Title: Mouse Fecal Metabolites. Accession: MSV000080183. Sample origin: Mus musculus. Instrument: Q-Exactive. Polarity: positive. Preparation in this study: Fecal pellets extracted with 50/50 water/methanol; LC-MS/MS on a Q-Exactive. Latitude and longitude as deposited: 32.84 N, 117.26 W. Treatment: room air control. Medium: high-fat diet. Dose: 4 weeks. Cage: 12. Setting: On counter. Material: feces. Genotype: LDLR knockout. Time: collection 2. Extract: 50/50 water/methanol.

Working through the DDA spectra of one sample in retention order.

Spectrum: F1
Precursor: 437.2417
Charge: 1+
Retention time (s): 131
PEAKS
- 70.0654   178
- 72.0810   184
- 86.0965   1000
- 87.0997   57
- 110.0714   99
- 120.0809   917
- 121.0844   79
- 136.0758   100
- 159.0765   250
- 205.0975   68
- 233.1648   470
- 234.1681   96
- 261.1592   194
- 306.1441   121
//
Likely formula C21H32N4O6 ([M+H]+, ion C21H33N4O6+). Likely class: Polypeptides. Confidence 0.98.
Peaks:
  70.0654 = C4H8N+
  72.0810 = C4H10N+
  86.0965 = C5H12N+
  110.0714 = C5H8N3+
  120.0809 = C8H10N+
  136.0758 = C8H10NO+
  159.0765 = C6H11N2O3+
  205.0975 = C11H13N2O2+
  233.1648 = C14H21N2O+
  261.1592 = C15H21N2O2+
  306.1441 = C15H20N3O4+
Chance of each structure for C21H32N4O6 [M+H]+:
  CC(C)CC(NC(=O)C(N)Cc1ccccc1)C(=O)NC(C)C(=O)NC(CO)C(=O)O (in silico) (13%)
  CCC(C)C(NC(=O)C(N)Cc1ccccc1)C(=O)NC(C)C(=O)NC(CO)C(=O)O (in silico) (4%)
  other (83%)

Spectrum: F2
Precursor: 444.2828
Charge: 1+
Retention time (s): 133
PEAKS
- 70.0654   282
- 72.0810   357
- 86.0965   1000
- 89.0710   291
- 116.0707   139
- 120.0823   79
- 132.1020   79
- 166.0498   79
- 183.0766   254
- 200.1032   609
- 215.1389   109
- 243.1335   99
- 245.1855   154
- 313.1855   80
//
Likely formula C20H37N5O6 ([M+H]+, ion C20H38N5O6+). Confidence 0.95.
Peaks:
  70.0654 = C4H8N+
  72.0810 = C4H10N+
  86.0965 = C5H12N+
  89.0710 = C3H9N2O+
  116.0707 = C5H10NO2+
  132.1020 = C6H14NO2+
  166.0498 = C8H8NO3+
  183.0766 = C8H11N2O3+
  200.1032 = C8H14N3O3+
  215.1389 = C10H19N2O3+
  243.1335 = C11H19N2O4+
  245.1855 = C12H25N2O3+
  313.1855 = C14H25N4O4+

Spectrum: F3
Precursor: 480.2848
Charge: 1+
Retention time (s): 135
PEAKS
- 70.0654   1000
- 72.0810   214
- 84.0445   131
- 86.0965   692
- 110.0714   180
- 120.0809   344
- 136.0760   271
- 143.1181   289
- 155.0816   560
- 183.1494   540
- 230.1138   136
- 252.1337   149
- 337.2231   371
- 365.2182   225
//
Likely formula C23H37N5O6 ([M+H]+, ion C23H38N5O6+). Likely class: Polypeptides. Confidence 0.98.
Peaks:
  70.0654 = C4H8N+
  72.0810 = C4H10N+
  84.0445 = C4H6NO+
  86.0965 = C5H12N+
  110.0714 = C5H8N3+
  120.0809 = C8H10N+
  136.0760 = C8H10NO+
  143.1181 = C7H15N2O+
  155.0816 = C7H11N2O2+
  183.1494 = C10H19N2O+
  230.1138 = C9H16N3O4+
  252.1337 = C12H18N3O3+
  337.2231 = C17H29N4O3+
  365.2182 = C18H29N4O4+
Chance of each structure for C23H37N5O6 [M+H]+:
  CCC(C)C(NC(=O)C1CCCN1C(=O)CNC(=O)C1CCCN1)C(=O)N1CCCC1C(=O)O (45%)
  CC(C)CC(NC(=O)C1CCCN1C(=O)CNC(=O)C1CCCN1)C(=O)N1CCCC1C(=O)O (in silico) (5%)
  other (50%)

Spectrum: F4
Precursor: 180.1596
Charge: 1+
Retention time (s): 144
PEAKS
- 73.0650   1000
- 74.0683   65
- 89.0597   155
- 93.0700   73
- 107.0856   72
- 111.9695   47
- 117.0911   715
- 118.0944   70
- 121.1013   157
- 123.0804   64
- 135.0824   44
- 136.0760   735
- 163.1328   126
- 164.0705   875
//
The ion is C8H22NO3+. This ion alone may not settle the call. Confidence 0.97.
Peaks:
  73.0650 = C4H9O+
  89.0597 = C4H9O2+
  93.0700 = C7H9+
  117.0911 = C6H13O2+
  163.1328 = C8H19O3+

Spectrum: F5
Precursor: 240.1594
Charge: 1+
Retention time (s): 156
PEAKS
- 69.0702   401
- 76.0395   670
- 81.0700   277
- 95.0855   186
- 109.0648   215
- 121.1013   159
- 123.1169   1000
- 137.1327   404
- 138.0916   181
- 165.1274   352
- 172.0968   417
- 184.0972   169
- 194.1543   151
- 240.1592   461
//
Likely formula C13H21NO3 ([M+H]+, ion C13H22NO3+). Likely class: Carboxylic acids and derivatives. Confidence 0.74.
Peaks:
  69.0702 = C5H9+
  76.0395 = C2H6NO2+
  81.0700 = C6H9+
  95.0855 = C7H11+
  109.0648 = C7H9O+
  121.1013 = C9H13+
  123.1169 = C9H15+
  137.1327 = C10H17+
  138.0916 = C8H12NO+
  165.1274 = C11H17O+
  172.0968 = C8H14NO3+
  184.0972 = C9H14NO3+
  194.1543 = C12H20NO+
  240.1592 = C13H22NO3+ (precursor)
Chance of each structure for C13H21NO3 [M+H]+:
  CC(C)=CCCC(C)=CCC(=O)NCC(=O)O (in silico) (10%)
  C=C(C)C(CC=C(C)C)CC(=O)NCC(=O)O (in silico) (4%)
  other (86%)

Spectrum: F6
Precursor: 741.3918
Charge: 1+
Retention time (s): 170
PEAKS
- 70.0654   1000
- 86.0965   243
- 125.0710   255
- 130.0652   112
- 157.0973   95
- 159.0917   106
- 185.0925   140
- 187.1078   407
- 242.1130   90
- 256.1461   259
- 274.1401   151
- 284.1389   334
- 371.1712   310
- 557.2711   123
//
Likely formula C36H52N8O9 ([M+H]+, ion C36H53N8O9+). Likely class: Polypeptides. Confidence 0.98.
Peaks:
  70.0654 = C4H8N+
  86.0965 = C5H12N+
  125.0710 = C6H9N2O+
  130.0652 = C9H8N+
  157.0973 = C7H13N2O2+
  159.0917 = C10H11N2+
  185.0925 = C8H13N2O3+
  187.1078 = C8H15N2O3+
  242.1130 = C10H16N3O4+
  284.1389 = C16H18N3O2+

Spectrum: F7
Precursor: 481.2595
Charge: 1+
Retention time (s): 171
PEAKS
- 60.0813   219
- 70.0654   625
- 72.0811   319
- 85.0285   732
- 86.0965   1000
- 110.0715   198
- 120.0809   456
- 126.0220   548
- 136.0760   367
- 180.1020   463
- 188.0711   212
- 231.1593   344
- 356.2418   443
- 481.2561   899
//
Likely formula C21H40N2O8S ([M+H]+, ion C21H41N2O8S+). Likely class: Fatty Acyls. Confidence 0.91.
Peaks:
  60.0813 = C3H10N+
  70.0654 = C4H8N+
  72.0811 = C4H10N+
  85.0285 = C4H5O2+
  86.0965 = C5H12N+
  120.0809 = C8H10N+
  126.0220 = C2H8NO3S+
  136.0760 = C8H10NO+
  180.1020 = C10H14NO2+
  188.0711 = C11H10NO2+
  231.1593 = C12H23O4+
  356.2418 = C19H34NO5+
  481.2561 = C21H41N2O8S+ (precursor)
Chance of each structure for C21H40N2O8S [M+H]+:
  C[N+](C)(C)CC(CC(=O)[O-])OC(=O)CCCCCCCCCCC(=O)NCCS(=O)(=O)O (in silico) (21%)
  other (79%)

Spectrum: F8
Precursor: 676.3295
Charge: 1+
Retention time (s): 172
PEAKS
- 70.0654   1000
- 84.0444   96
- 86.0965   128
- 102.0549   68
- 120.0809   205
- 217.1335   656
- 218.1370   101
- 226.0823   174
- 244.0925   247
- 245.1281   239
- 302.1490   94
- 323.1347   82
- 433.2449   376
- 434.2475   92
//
Likely formula C31H45N7O10 ([M+H]+, ion C31H46N7O10+). Likely class: Polypeptides. Confidence 0.97.
Peaks:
  70.0654 = C4H8N+
  84.0444 = C4H6NO+
  86.0965 = C5H12N+
  102.0549 = C4H8NO2+
  120.0809 = C8H10N+
  217.1335 = C13H17N2O+
  244.0925 = C9H14N3O5+
  245.1281 = C14H17N2O2+
  302.1490 = C16H20N3O3+

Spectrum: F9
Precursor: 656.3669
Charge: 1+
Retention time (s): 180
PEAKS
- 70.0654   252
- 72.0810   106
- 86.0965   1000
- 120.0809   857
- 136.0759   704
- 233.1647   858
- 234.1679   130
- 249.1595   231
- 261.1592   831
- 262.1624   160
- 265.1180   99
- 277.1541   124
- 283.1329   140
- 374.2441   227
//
Likely formula C34H49N5O8 ([M+H]+, ion C34H50N5O8+). Confidence 0.98.
Peaks:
  70.0654 = C4H8N+
  72.0810 = C4H10N+
  86.0965 = C5H12N+
  120.0809 = C8H10N+
  136.0759 = C8H10NO+
  233.1647 = C14H21N2O+
  249.1595 = C14H21N2O2+
  261.1592 = C15H21N2O2+
  265.1180 = C13H17N2O4+
  277.1541 = C15H21N2O3+
  283.1329 = C18H19O3+
  374.2441 = C21H32N3O3+
Chance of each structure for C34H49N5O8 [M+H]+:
  CC(C)CC(NC(=O)C(N)Cc1ccccc1)C(=O)NC(CC(C)C)C(=O)NC(Cc1ccc(O)cc1)C(=O)NC(C(=O)O)C(C)O (in silico) (11%)
  other (89%)

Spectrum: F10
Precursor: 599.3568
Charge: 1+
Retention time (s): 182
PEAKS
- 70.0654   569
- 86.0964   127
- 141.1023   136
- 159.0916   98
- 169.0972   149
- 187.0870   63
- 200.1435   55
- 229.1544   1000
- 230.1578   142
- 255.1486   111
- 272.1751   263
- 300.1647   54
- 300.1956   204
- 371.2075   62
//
Likely formula C31H46N6O6 ([M+H]+, ion C31H47N6O6+). Likely class: Polypeptides. Confidence 0.98.
Peaks:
  70.0654 = C4H8N+
  86.0964 = C5H12N+
  141.1023 = C7H13N2O+
  159.0916 = C10H11N2+
  169.0972 = C8H13N2O2+
  187.0870 = C11H11N2O+
  200.1435 = C14H18N+
  229.1544 = C11H21N2O3+
  255.1486 = C16H19N2O+
  272.1751 = C16H22N3O+
  300.1956 = C19H26NO2+
  371.2075 = C20H27N4O3+

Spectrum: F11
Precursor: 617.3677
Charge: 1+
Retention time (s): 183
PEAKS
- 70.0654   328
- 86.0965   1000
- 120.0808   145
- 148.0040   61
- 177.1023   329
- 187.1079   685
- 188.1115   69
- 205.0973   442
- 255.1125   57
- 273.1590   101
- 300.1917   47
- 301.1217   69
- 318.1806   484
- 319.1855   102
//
Likely formula C31H48N6O7 ([M+H]+, ion C31H49N6O7+). Likely class: Polypeptides. Confidence 0.95.
Peaks:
  70.0654 = C4H8N+
  86.0965 = C5H12N+
  120.0808 = C8H10N+
  177.1023 = C10H13N2O+
  187.1079 = C8H15N2O3+
  205.0973 = C11H13N2O2+
  255.1125 = C15H15N2O2+
  273.1590 = C16H21N2O2+
  300.1917 = C14H26N3O4+
  318.1806 = C17H24N3O3+

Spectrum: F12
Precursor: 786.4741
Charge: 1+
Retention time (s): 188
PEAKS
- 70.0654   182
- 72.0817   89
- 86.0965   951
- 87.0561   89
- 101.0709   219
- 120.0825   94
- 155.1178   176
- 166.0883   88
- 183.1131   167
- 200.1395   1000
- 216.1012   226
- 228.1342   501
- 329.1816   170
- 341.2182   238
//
Likely formula C35H63N9O11 ([M+H]+, ion C35H64N9O11+). Likely class: Carboxylic acids and derivatives. Confidence 0.90.
Peaks:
  70.0654 = C4H8N+
  72.0817 = C4H10N+
  86.0965 = C5H12N+
  87.0561 = C3H7N2O+
  101.0709 = C4H9N2O+
  155.1178 = C8H15N2O+
  183.1131 = C9H15N2O2+
  200.1395 = C9H18N3O2+
  216.1012 = C13H14NO2+
  228.1342 = C10H18N3O3+

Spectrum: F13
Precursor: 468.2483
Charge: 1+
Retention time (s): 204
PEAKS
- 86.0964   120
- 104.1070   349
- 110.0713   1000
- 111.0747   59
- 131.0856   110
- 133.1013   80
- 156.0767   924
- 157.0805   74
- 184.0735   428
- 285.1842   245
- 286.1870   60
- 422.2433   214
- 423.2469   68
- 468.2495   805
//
Best formula C26H33N3O5 as [M+H]+; not identified further.
Peaks:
  86.0964 = C5H12N+
  104.1070 = C5H14NO+
  110.0713 = C5H8N3+
  131.0856 = C10H11+
  133.1013 = C10H13+
  156.0767 = C6H10N3O2+
  184.0735 = C9H12O4+•
  285.1842 = C19H25O2+
  422.2433 = C25H32N3O3+
  468.2495 = C26H34N3O5+ (precursor)

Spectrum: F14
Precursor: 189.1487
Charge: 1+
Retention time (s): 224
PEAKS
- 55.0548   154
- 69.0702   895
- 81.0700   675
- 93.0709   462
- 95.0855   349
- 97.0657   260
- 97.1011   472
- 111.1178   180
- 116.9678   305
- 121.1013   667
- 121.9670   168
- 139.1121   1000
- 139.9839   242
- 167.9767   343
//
Likely formula C10H20O3 ([M+H]+, ion C10H21O3+). Likely class: Fatty Acyls. Confidence 0.95.
Peaks:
  55.0548 = C4H7+
  69.0702 = C5H9+
  81.0700 = C6H9+
  93.0709 = C7H9+
  95.0855 = C7H11+
  97.0657 = C6H9O+
  97.1011 = C7H13+
  111.1178 = C8H15+
  121.1013 = C9H13+
  139.1121 = C9H15O+
Chance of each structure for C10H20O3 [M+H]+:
  Methyl 9-hydroxynonanoate, COC(=O)CCCCCCCCO (29%)
  other (71%)

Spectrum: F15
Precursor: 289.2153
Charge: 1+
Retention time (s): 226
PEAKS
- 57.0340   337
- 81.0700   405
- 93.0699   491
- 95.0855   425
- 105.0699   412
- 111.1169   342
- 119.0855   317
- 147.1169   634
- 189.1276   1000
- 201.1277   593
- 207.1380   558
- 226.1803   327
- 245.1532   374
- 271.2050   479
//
Unassigned.

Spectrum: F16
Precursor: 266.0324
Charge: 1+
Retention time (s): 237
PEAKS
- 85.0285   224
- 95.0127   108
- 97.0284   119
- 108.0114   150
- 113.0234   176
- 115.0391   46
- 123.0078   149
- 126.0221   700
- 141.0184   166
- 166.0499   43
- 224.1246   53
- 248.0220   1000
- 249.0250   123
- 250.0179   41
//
The ion is C8H12NO7S+. Confidence 0.99.
Peaks:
  85.0285 = C4H5O2+
  95.0127 = C5H3O2+
  97.0284 = C5H5O2+
  108.0114 = C2H6NO2S+
  113.0234 = C5H5O3+
  115.0391 = C5H7O3+
  126.0221 = C2H8NO3S+
  141.0184 = C6H5O4+
  166.0499 = C8H8NO3+
  248.0220 = C8H10NO6S+

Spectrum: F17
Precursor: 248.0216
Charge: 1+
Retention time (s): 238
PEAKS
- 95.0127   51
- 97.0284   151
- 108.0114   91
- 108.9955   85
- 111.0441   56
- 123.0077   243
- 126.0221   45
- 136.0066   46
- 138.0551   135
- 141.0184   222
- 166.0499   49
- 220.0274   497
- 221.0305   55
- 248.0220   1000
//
The ion is C8H10NO6S+. Confidence 0.96.
Peaks:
  95.0127 = C5H3O2+
  97.0284 = C5H5O2+
  108.0114 = C2H6NO2S+
  108.9955 = C2H5O3S+
  111.0441 = C6H7O2+
  136.0066 = C3H6NO3S+
  138.0551 = C7H8NO2+
  141.0184 = C6H5O4+
  166.0499 = C8H8NO3+
  220.0274 = C7H10NO5S+
  248.0220 = C8H10NO6S+ (precursor)

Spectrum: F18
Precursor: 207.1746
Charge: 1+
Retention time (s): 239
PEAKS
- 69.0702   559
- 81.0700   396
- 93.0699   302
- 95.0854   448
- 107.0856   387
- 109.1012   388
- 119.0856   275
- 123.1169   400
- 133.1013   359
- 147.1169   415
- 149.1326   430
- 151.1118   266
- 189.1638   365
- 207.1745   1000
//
The ion is C14H23O+. Confidence 1.00.
Peaks:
  69.0702 = C5H9+
  81.0700 = C6H9+
  93.0699 = C7H9+
  95.0854 = C7H11+
  107.0856 = C8H11+
  109.1012 = C8H13+
  119.0856 = C9H11+
  123.1169 = C9H15+
  133.1013 = C10H13+
  147.1169 = C11H15+
  149.1326 = C11H17+
  151.1118 = C10H15O+
  189.1638 = C14H21+
  207.1745 = C14H23O+ (precursor)

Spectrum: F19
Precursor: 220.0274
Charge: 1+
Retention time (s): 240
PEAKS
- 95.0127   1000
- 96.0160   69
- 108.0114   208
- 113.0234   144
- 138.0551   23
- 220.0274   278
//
Likely formula C7H9NO5S ([M+H]+, ion C7H10NO5S+). Likely class: Furans. Confidence 0.99.
Peaks:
  95.0127 = C5H3O2+
  108.0114 = C2H6NO2S+
  113.0234 = C5H5O3+
  220.0274 = C7H10NO5S+ (precursor)
Chance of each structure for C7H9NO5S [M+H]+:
  O=C(NCCS(=O)(=O)O)c1ccco1 (in silico) (22%)
  other (78%)

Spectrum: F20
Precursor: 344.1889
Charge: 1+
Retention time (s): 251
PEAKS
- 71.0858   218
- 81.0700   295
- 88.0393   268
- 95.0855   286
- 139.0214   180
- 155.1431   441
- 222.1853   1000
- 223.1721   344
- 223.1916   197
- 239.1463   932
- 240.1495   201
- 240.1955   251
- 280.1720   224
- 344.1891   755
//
Likely formula C17H29NO4S ([M+H]+, ion C17H30NO4S+). Likely class: Carboxylic acids and derivatives. Confidence 0.78.
Peaks:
  71.0858 = C5H11+
  81.0700 = C6H9+
  88.0393 = C3H6NO2+
  95.0855 = C7H11+
  139.0214 = C7H7OS+
  155.1431 = C10H19O+
  222.1853 = C14H24NO+
  239.1463 = C14H23OS+
  240.1955 = C14H26NO2+
  280.1720 = C16H26NOS+
  344.1891 = C17H30NO4S+ (precursor)

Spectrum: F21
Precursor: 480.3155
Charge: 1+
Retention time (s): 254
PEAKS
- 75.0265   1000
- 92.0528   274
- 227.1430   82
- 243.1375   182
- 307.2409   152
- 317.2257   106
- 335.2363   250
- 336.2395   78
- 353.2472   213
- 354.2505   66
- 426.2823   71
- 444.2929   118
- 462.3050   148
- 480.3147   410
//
The ion is C27H46NO4S+. Likely class: Steroids and steroid derivatives. Confidence 1.00.
Peaks:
  75.0265 = C3H7S+
  92.0528 = C3H10NS+
  227.1430 = C16H19O+
  243.1375 = C16H19O2+
  317.2257 = C24H29+
  335.2363 = C24H31O+
  353.2472 = C24H33O2+
  426.2823 = C27H40NOS+
  444.2929 = C27H42NO2S+
  462.3050 = C27H44NO3S+
  480.3147 = C27H46NO4S+ (precursor)

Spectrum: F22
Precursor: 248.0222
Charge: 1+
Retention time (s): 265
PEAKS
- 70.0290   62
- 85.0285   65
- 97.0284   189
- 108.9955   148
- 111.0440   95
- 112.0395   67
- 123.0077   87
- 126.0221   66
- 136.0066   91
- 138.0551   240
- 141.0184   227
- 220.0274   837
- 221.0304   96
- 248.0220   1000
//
The ion is C8H10NO6S+. Confidence 0.96.
Peaks:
  70.0290 = C3H4NO+
  85.0285 = C4H5O2+
  97.0284 = C5H5O2+
  108.9955 = C2H5O3S+
  111.0440 = C6H7O2+
  112.0395 = C5H6NO2+
  136.0066 = C3H6NO3S+
  138.0551 = C7H8NO2+
  141.0184 = C6H5O4+
  220.0274 = C7H10NO5S+
  248.0220 = C8H10NO6S+ (precursor)

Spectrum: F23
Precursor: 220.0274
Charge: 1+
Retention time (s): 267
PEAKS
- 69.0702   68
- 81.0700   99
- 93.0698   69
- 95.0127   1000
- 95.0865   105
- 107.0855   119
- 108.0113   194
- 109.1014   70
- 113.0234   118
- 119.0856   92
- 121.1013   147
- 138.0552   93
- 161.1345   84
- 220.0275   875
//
Likely formula C7H9NO5S ([M+H]+, ion C7H10NO5S+). Confidence 0.96.
Peaks:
  69.0702 = C5H9+
  81.0700 = C6H9+
  93.0698 = C7H9+
  95.0127 = C5H3O2+
  108.0113 = C2H6NO2S+
  113.0234 = C5H5O3+
  138.0552 = C7H8NO2+
  220.0275 = C7H10NO5S+ (precursor)
Chance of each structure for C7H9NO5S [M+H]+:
  O=C(NCCS(=O)(=O)O)c1ccco1 (in silico) (20%)
  other (80%)

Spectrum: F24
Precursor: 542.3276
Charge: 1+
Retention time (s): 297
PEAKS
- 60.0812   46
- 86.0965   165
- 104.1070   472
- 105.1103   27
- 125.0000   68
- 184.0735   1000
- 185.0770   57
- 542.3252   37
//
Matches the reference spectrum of LPC 20:5: C28H48NO7P, ion [M+H]+. Double-bond position and branching are not determined. Class: lysophosphatidylcholine.
Peaks:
  60.0812 = C3H10N+
  86.0965 = C5H12N+
  104.1070 = C5H14NO+
  125.0000 = C2H6O4P+
  184.0735 = C5H15NO4P+
  542.3252 = C28H49NO7P+ (precursor)

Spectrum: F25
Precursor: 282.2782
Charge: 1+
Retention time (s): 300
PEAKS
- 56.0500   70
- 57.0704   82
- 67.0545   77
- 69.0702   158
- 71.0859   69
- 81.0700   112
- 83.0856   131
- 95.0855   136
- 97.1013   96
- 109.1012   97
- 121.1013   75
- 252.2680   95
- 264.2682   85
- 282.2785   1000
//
The ion is C18H36NO+. Confidence 1.00.
Peaks:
  56.0500 = C3H6N+
  57.0704 = C4H9+
  67.0545 = C5H7+
  69.0702 = C5H9+
  71.0859 = C5H11+
  81.0700 = C6H9+
  83.0856 = C6H11+
  95.0855 = C7H11+
  97.1013 = C7H13+
  109.1012 = C8H13+
  121.1013 = C9H13+
  252.2680 = C17H34N+
  264.2682 = C18H34N+
  282.2785 = C18H36NO+ (precursor)

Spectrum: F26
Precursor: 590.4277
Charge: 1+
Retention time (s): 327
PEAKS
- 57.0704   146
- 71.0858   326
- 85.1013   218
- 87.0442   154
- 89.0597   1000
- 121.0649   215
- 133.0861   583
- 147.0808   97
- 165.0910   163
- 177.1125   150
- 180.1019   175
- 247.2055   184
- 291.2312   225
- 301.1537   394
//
The ion is C31H60NO9+. Likely class: Phenol ethers. Confidence 1.00.
Peaks:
  57.0704 = C4H9+
  71.0858 = C5H11+
  85.1013 = C6H13+
  87.0442 = C4H7O2+
  121.0649 = C8H9O+
  147.0808 = C10H11O+
  165.0910 = C10H13O2+
  180.1019 = C10H14NO2+
  247.2055 = C17H27O+
  291.2312 = C19H31O2+
  301.1537 = C14H23NO6+•

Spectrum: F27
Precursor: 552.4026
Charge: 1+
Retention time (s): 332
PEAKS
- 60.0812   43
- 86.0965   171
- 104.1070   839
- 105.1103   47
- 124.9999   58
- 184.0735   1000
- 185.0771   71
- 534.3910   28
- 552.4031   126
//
Level 3: LPC 20:0 | C28H58NO7P | [M+H]+.
Peaks:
  60.0812 = C3H10N+
  86.0965 = C5H12N+
  104.1070 = C5H14NO+
  124.9999 = C2H6O4P+
  184.0735 = C5H15NO4P+
  552.4031 = C28H59NO7P+ (precursor)
